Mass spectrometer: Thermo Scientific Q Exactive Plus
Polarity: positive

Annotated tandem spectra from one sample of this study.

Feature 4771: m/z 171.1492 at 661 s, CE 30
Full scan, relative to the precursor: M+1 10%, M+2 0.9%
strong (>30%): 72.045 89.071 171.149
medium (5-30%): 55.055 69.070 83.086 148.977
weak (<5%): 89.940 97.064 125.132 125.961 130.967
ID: C9H19N2O+; most likely C9H18N2O as [M+H]+. No structure assigned.
Annotated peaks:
m/z 55.055 C4H7+ loss of C5H12N2O
m/z 69.070 C5H9+ loss of C4H10N2O
m/z 72.045 C3H6NO+ loss of C6H13N
m/z 83.086 C6H11+ loss of C3H8N2O
m/z 89.071 C3H9N2O+ loss of C6H10
m/z 171.149 precursor
Chance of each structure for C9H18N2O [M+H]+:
3-Cyclohexyl-1,1-dimethylurea, CN(C)C(=O)NC1CCCCC1: 0.28
none of these: 0.72

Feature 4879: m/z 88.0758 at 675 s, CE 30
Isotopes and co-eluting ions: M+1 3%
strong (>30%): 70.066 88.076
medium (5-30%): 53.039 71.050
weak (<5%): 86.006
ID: Composition C4H10NO+; not identified further.
Annotated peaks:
m/z 53.039 C4H5+ loss of H2O + NH3
m/z 70.066 C4H8N+ loss of H2O
m/z 71.050 C4H7O+ loss of NH3
m/z 88.076 precursor

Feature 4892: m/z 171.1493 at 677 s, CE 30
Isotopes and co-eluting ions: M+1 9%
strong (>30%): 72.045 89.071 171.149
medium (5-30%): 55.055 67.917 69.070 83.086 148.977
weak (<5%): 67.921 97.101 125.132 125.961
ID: C9H19N2O+; most likely C9H18N2O as [M+H]+. No structure assigned.
Annotated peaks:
m/z 55.055 C4H7+ loss of C5H12N2O
m/z 69.070 C5H9+ loss of C4H10N2O
m/z 72.045 C3H6NO+ loss of C6H13N
m/z 83.086 C6H11+ loss of C3H8N2O
m/z 89.071 C3H9N2O+ loss of C6H10
m/z 171.149 precursor
Chance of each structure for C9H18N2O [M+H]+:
3-Cyclohexyl-1,1-dimethylurea, CN(C)C(=O)NC1CCCCC1: 0.28
none of these: 0.72

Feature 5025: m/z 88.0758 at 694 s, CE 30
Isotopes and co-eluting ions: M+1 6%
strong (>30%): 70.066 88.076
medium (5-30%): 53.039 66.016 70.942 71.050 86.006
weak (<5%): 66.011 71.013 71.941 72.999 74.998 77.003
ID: C4H10NO+; most likely C4H9NO as [M+H]+. No structure assigned.
Annotated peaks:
m/z 53.039 C4H5+ loss of H2O + NH3
m/z 70.066 C4H8N+ loss of H2O
m/z 71.050 C4H7O+ loss of NH3
m/z 88.076 precursor

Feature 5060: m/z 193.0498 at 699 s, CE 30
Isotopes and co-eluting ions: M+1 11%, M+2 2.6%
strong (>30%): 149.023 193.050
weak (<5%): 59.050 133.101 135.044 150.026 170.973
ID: Composition C10H9O4+; not identified further.
Annotated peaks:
m/z 149.023 C8H5O3+ loss of C2H4O
m/z 193.050 precursor
Chance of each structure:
3,6-dioxabicyclo[6.2.2]dodeca-1(10),8,11-triene-2,7-dione, O=C1OCCOC(=O)c2ccc1cc2 as [M+H]+: 0.07
4-[(2-hydroxyethoxy)carbonyl]benzoic acid, O=C(O)c1ccc(C(=O)OCCO)cc1 as [M+H-H2O]+: 0.07
3,6-dioxabicyclo[6.3.1]dodeca-1(12),8,10-triene-2,7-dione, O=C1OCCOC(=O)c2cccc1c2 as [M+H]+: 0.05
none of these: 0.81

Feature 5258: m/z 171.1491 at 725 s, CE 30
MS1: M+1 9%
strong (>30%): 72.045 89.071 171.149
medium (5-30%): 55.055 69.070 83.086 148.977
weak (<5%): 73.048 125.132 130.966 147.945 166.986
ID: C9H19N2O+; most likely C9H18N2O as [M+H]+. No structure assigned.
Annotated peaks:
m/z 55.055 C4H7+ loss of C5H12N2O
m/z 69.070 C5H9+ loss of C4H10N2O
m/z 72.045 C3H6NO+ loss of C6H13N
m/z 83.086 C6H11+ loss of C3H8N2O
m/z 89.071 C3H9N2O+ loss of C6H10
m/z 171.149 precursor
Chance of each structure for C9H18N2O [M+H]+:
3-Cyclohexyl-1,1-dimethylurea, CN(C)C(=O)NC1CCCCC1: 0.28
none of these: 0.72

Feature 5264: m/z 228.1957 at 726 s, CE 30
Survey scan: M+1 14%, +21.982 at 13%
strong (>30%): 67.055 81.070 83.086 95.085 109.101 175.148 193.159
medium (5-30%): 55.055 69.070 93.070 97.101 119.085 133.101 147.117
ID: Composition C13H26NO2+; not identified further. Class: Fatty Acyls.
Annotated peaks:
m/z 55.055 C4H7+ loss of C9H19NO2
m/z 67.055 C5H7+ loss of C8H19NO2
m/z 69.070 C5H9+ loss of C8H17NO2
m/z 81.070 C6H9+ loss of C7H17NO2
m/z 83.086 C6H11+ loss of C7H15NO2
m/z 93.070 C7H9+ loss of C6H17NO2
m/z 95.085 C7H11+ loss of C6H15NO2
m/z 97.101 C7H13+ loss of C6H13NO2
m/z 109.101 C8H13+ loss of C5H13NO2
m/z 119.085 C9H11+ loss of C4H15NO2
m/z 147.117 C11H15+ loss of C2H11NO2
m/z 175.148 C13H19+ loss of 2 H2O + NH3
m/z 193.159 C13H21O+ loss of H2O + NH3

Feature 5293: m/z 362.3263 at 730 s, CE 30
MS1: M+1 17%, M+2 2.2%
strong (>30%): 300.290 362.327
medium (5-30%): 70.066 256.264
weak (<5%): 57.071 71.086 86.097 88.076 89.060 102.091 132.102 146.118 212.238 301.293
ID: Composition C20H44NO4+; not identified further. Class: Organonitrogen compounds.
Annotated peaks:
m/z 57.071 C4H9+
m/z 70.066 C4H8N+
m/z 88.076 C4H10NO+
m/z 102.091 C5H12NO+
m/z 132.102 C6H14NO2+
m/z 146.118 C7H16NO2+
m/z 212.238 C14H30N+ loss of C6H14O4
m/z 256.264 C16H34NO+ loss of C4H10O3
m/z 300.290 C18H38NO2+ loss of C2H6O2
m/z 362.327 precursor

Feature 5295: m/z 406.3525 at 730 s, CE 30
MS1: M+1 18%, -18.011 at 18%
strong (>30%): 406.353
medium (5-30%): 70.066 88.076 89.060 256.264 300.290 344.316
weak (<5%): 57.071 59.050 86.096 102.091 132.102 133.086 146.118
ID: Composition C22H48NO5+; not identified further. Class: Organonitrogen compounds.
Annotated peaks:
m/z 57.071 C4H9+
m/z 59.050 C3H7O+
m/z 70.066 C4H8N+
m/z 86.096 C5H12N+
m/z 88.076 C4H10NO+
m/z 102.091 C5H12NO+
m/z 132.102 C6H14NO2+
m/z 146.118 C7H16NO2+
m/z 256.264 C16H34NO+ loss of C6H14O4
m/z 300.290 C18H38NO2+ loss of C4H10O3
m/z 344.316 C20H42NO3+ loss of C2H6O2
m/z 406.353 precursor

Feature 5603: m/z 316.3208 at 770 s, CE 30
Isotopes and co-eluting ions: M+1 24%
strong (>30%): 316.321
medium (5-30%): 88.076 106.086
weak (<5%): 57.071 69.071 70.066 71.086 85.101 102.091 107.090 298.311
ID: Composition C19H42NO2+; not identified further.
Annotated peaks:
m/z 57.071 C4H9+
m/z 71.086 C5H11+
m/z 85.101 C6H13+
m/z 298.311 C19H40NO+ loss of H2O
m/z 316.321 precursor

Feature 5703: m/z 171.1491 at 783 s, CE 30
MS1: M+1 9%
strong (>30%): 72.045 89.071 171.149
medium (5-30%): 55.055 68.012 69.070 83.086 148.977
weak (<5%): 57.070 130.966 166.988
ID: C9H19N2O+; most likely C9H18N2O as [M+H]+. No structure assigned.
Annotated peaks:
m/z 55.055 C4H7+ loss of C5H12N2O
m/z 69.070 C5H9+ loss of C4H10N2O
m/z 72.045 C3H6NO+ loss of C6H13N
m/z 83.086 C6H11+ loss of C3H8N2O
m/z 89.071 C3H9N2O+ loss of C6H10
m/z 171.149 precursor
Chance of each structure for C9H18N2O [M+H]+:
3-Cyclohexyl-1,1-dimethylurea, CN(C)C(=O)NC1CCCCC1: 0.28
none of these: 0.72

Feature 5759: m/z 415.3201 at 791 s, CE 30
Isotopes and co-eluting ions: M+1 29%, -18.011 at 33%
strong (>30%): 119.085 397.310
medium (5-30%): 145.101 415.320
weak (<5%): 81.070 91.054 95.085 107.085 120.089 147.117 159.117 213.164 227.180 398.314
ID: Composition C27H43O3+; not identified further. Class: Steroids and steroid derivatives.
Annotated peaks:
m/z 107.085 C8H11+
m/z 119.085 C9H11+
m/z 145.101 C11H13+
m/z 159.117 C12H15+
m/z 397.310 C27H41O2+ loss of H2O
m/z 415.320 precursor
